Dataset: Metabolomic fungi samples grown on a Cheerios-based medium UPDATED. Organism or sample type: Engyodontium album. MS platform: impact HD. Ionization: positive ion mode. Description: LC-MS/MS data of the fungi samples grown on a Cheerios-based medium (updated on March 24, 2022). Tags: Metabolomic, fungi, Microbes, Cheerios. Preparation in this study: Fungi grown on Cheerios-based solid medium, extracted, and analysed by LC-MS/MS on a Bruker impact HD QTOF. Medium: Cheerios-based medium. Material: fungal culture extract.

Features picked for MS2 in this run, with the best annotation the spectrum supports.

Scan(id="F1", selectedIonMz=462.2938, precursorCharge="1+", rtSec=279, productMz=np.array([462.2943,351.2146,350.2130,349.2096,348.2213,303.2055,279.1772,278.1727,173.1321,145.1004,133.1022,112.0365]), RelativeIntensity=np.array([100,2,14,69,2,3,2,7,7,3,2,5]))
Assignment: C23H41N3NaO5+; most likely C23H41N3O5 as [M+Na]+. No structure assigned. Estimated probability 0.94.
Peaks: 462.2943 precursor; 303.2055 C18H27N2O2+; 173.1321 C13H17+; 145.1004 C11H13+; 112.0365 C3H7NNaO2+

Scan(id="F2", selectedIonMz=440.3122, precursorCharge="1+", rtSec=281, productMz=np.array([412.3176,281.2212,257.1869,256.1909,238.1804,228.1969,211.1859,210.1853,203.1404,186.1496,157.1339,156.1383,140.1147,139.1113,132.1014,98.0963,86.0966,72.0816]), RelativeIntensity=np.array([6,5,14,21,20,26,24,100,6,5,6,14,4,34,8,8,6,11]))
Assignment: C23H42N3O5+; most likely C23H41N3O5 as [M+H]+. No structure assigned. Estimated probability 0.99.
Peaks: 412.3176 C22H42N3O4+ (loss of CO); 281.2212 C16H29N2O2+; 256.1909 C14H26NO3+; 238.1804 C14H24NO2+; 210.1853 C13H24NO+; 157.1339 C8H17N2O+; 156.1383 C9H18NO+; 139.1113 C9H15O+; 132.1014 C6H14NO2+; 98.0963 C6H12N+; 86.0966 C5H12N+
Ranked candidates for C23H41N3O5 [M+H]+: Beauveriolide VI, CCCCC(C)C1CC(=O)NC(C(C)C)C(=O)NC(C)C(=O)NC(CC(C)C)C(=O)O1 0.19; Beauveriolide V, CCCCC(C)C1CC(=O)NC(C(C)C)C(=O)NC(C)C(=O)NC(C(C)CC)C(=O)O1 0.13; something else 0.68

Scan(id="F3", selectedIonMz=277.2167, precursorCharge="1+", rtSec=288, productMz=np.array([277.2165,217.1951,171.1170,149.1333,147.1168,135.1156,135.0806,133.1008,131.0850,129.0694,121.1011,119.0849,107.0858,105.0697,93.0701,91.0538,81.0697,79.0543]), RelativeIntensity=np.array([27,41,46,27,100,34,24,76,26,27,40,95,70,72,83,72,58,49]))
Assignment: The ion is C18H29O2+. Estimated probability 1.00.
Peaks: 277.2165 precursor; 217.1951 C16H25+ (loss of C2H4O2); 147.1168 C11H15+; 135.1156 C10H15+; 135.0806 C9H11O+; 133.1008 C10H13+; 131.0850 C10H11+; 129.0694 C10H9+; 121.1011 C9H13+; 119.0849 C9H11+; 107.0858 C8H11+; 105.0697 C8H9+; 93.0701 C7H9+; 91.0538 C7H7+; 81.0697 C6H9+; 79.0543 C6H7+

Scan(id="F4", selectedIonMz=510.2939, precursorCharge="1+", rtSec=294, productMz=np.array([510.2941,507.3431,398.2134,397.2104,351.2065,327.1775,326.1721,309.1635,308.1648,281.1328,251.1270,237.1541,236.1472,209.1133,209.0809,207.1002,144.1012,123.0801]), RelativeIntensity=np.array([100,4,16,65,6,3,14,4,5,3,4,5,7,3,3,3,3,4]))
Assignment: C27H41N3NaO5+; most likely C27H41N3O5 as [M+Na]+. No structure assigned. This ion alone may not settle the call. Estimated probability 0.90.
Peaks: 510.2941 precursor; 326.1721 C18H25NNaO3+; 309.1635 C24H21+; 308.1648 C20H22NO2+; 251.1270 C14H19O4+; 209.0809 C11H13O4+; 207.1002 C12H15O3+; 144.1012 C7H14NO2+

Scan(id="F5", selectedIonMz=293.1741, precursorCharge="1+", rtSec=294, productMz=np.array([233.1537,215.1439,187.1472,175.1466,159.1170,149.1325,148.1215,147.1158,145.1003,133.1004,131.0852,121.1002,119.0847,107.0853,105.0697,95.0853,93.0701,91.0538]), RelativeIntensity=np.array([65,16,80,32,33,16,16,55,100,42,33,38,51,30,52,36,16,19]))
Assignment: The ion is C17H25O4+. Estimated probability 1.00.
Peaks: 233.1537 C15H21O2+ (loss of C2H4O2); 187.1472 C14H19+; 175.1466 C13H19+; 159.1170 C12H15+; 149.1325 C11H17+; 147.1158 C11H15+; 145.1003 C11H13+; 133.1004 C10H13+; 131.0852 C10H11+; 121.1002 C9H13+; 119.0847 C9H11+; 107.0853 C8H11+; 105.0697 C8H9+; 95.0853 C7H11+; 93.0701 C7H9+; 91.0538 C7H7+

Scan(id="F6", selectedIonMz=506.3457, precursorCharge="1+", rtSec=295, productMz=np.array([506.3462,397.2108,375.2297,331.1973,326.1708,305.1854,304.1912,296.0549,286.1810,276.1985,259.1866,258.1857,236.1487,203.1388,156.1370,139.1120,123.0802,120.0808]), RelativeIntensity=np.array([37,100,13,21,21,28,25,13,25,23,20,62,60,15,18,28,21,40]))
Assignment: lyso-DGTS or lyso-DGTA betaine lipid; LDGTS 19:5; C29H47NO6; [M+H]+.
Peaks: 506.3462 precursor; 375.2297 C26H31O2+; 326.1708 C17H26O6+•; 304.1912 C18H26NO3+; 258.1857 C17H24NO+; 236.1487 C10H22NO5+; 156.1370 C9H18NO+; 139.1120 C9H15O+; 120.0808 C8H10N+

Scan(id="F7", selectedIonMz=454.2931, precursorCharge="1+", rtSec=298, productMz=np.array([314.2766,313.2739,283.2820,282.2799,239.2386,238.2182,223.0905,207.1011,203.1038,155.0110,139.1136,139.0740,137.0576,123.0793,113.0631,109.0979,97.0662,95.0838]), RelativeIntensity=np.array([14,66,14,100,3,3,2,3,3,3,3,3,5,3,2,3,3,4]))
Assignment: Fragments are those of a lysophosphatidylethanolamine. Mass fits LPE 16:0, C21H44NO7P, as [M+H]+.
Peaks: 313.2739 C19H37O3+

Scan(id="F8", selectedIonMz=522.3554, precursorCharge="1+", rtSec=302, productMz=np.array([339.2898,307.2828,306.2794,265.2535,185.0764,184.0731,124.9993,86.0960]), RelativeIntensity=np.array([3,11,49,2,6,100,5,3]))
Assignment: The ion is C26H53NO7P+. Likely class: Glycerophospholipids. Estimated probability 1.00.
Peaks: 306.2794 C20H36NO+; 184.0731 C5H15NO4P+; 124.9993 C2H6O4P+

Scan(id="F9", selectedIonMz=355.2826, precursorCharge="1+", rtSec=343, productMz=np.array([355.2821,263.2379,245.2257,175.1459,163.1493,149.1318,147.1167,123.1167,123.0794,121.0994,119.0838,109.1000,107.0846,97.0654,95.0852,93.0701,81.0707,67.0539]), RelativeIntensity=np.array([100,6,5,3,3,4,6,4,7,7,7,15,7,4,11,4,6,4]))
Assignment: C21H39O4+; most likely C21H38O4 as [M+H]+. No structure assigned. Likely class: Fatty Acyls. Estimated probability 0.95.
Peaks: 355.2821 precursor; 245.2257 C18H29+; 149.1318 C11H17+; 147.1167 C11H15+; 123.1167 C9H15+; 109.1000 C8H13+; 107.0846 C8H11+; 97.0654 C6H9O+; 95.0852 C7H11+; 93.0701 C7H9+; 67.0539 C5H7+

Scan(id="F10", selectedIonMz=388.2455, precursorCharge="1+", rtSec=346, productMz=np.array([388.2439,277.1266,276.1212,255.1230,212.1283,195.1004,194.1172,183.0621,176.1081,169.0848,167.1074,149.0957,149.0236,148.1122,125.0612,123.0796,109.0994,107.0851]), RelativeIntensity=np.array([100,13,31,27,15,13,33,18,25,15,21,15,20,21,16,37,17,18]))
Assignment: The ion is C21H35NNaO4+. This ion alone may not settle the call. Estimated probability 0.91.
Peaks: 388.2439 precursor; 212.1283 C11H18NO3+; 195.1004 C11H15O3+; 194.1172 C11H16NO2+; 183.0621 C7H12NaO4+; 169.0848 C9H13O3+; 149.0957 C10H13O+; 149.0236 C8H5O3+; 148.1122 C10H14N+; 107.0851 C8H11+

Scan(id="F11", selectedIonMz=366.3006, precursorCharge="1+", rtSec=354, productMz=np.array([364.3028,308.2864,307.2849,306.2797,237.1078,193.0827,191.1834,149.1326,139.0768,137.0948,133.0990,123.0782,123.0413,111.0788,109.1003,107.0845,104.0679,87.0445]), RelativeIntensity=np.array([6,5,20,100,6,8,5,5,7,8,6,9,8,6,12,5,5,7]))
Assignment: The ion is C22H40NO3+. Estimated probability 0.95.
Peaks: 306.2797 C20H36NO+ (loss of C2H4O2); 149.1326 C11H17+; 137.0948 C9H13O+; 109.1003 C8H13+; 107.0845 C8H11+; 87.0445 C4H7O2+

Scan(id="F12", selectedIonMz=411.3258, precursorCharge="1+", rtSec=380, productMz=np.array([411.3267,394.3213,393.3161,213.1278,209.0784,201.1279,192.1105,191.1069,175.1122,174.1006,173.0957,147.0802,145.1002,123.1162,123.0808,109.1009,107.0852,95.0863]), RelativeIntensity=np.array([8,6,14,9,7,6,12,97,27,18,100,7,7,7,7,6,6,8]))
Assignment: The ion is C28H43O2+. Likely class: Steroids and steroid derivatives. Estimated probability 1.00.
Peaks: 411.3267 precursor; 213.1278 C15H17O+; 191.1069 C12H15O2+; 175.1122 C12H15O+; 173.0957 C12H13O+; 147.0802 C10H11O+; 145.1002 C11H13+; 123.1162 C9H15+; 109.1009 C8H13+; 107.0852 C8H11+

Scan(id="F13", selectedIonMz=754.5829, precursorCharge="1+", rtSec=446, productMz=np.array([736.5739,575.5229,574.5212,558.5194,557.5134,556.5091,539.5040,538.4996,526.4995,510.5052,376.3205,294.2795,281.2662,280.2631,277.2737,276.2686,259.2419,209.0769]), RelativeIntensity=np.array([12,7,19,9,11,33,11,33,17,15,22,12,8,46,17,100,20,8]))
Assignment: C43H80NO9+; most likely C43H79NO9 as [M+H]+. No structure assigned. Estimated probability 0.97.
Peaks: 556.5091 C37H66NO2+; 376.3205 C24H42NO2+; 294.2795 C19H36NO+; 280.2631 C18H34NO+; 276.2686 C19H34N+; 259.2419 C19H31+
